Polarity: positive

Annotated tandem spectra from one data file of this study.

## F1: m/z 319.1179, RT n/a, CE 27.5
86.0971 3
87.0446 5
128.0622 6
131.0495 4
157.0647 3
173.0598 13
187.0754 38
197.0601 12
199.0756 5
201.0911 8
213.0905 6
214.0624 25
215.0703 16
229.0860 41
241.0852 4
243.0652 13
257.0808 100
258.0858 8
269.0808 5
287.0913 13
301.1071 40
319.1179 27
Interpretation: Likely formula C17H18O6 ([M+H]+, ion C17H19O6+).
Annotated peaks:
319.1179 precursor
301.1071 C17H17O5+ loss of H2O
287.0913 C16H15O5+ loss of CH4O
269.0808 C16H13O4+ loss of CH6O2
257.0808 C15H13O4+ loss of C2H6O2
243.0652 C14H11O4+ loss of C3H8O2
229.0860 C14H13O3+ loss of C3H6O3
215.0703 C13H11O3+ loss of C4H8O3
214.0624 C13H10O3+•
213.0905 C14H13O2+ loss of C3H6O4
201.0911 C13H13O2+ loss of C4H6O4
199.0756 C13H11O2+ loss of C4H8O4
197.0601 C13H9O2+ loss of C4H10O4
187.0754 C12H11O2+ loss of C5H8O4
173.0598 C11H9O2+ loss of C6H10O4
87.0446 C4H7O2+

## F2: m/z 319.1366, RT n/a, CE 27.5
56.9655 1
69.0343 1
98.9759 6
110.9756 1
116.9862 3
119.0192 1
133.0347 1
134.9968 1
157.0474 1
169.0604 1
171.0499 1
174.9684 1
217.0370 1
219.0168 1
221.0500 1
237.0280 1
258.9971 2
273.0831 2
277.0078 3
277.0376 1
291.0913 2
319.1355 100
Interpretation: No confident match or formula.

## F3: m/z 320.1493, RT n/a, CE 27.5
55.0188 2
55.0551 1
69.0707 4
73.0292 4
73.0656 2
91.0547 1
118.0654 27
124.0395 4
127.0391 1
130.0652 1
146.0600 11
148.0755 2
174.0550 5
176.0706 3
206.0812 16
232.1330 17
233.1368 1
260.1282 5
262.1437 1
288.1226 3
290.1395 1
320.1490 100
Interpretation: The ion is C17H22NO5+.
Annotated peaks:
320.1490 precursor
290.1395 C16H20NO4+ loss of CH2O
260.1282 C15H18NO3+ loss of C2H4O2
232.1330 C14H18NO2+ loss of C3H4O3
206.0812 C11H12NO3+ loss of C6H10O2
176.0706 C10H10NO2+ loss of C7H12O3
174.0550 C10H8NO2+ loss of C7H14O3
148.0755 C9H10NO+ loss of C8H12O4
146.0600 C9H8NO+ loss of C8H14O4
124.0395 C6H6NO2+ loss of C11H16O3
118.0654 C8H8N+
73.0656 C4H9O+
73.0292 C3H5O2+
69.0707 C5H9+
55.0188 C3H3O+

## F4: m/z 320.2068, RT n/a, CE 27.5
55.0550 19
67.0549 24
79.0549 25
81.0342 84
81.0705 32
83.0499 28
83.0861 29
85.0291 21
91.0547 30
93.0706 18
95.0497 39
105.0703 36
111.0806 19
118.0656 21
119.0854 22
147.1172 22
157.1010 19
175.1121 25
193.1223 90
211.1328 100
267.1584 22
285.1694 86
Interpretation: The ion is C15H30NO6+.
Annotated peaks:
285.1694 C15H25O5+ loss of H2O + NH3
211.1328 C12H19O3+ loss of C3H11NO3
193.1223 C12H17O2+ loss of C3H13NO4
175.1121 C12H15O+ loss of C3H15NO5
157.1010 C12H13+ loss of C3H17NO6
147.1172 C11H15+ loss of C4H15NO6
119.0854 C9H11+
111.0806 C7H11O+
105.0703 C8H9+
95.0497 C6H7O+
93.0706 C7H9+
91.0547 C7H7+
85.0291 C4H5O2+
83.0861 C6H11+
83.0499 C5H7O+
81.0705 C6H9+
81.0342 C5H5O+
79.0549 C6H7+
67.0549 C5H7+
55.0550 C4H7+

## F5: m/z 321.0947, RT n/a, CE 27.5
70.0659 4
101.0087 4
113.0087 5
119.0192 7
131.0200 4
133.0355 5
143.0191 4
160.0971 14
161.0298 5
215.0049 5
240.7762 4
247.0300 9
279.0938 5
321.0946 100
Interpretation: No annotation.
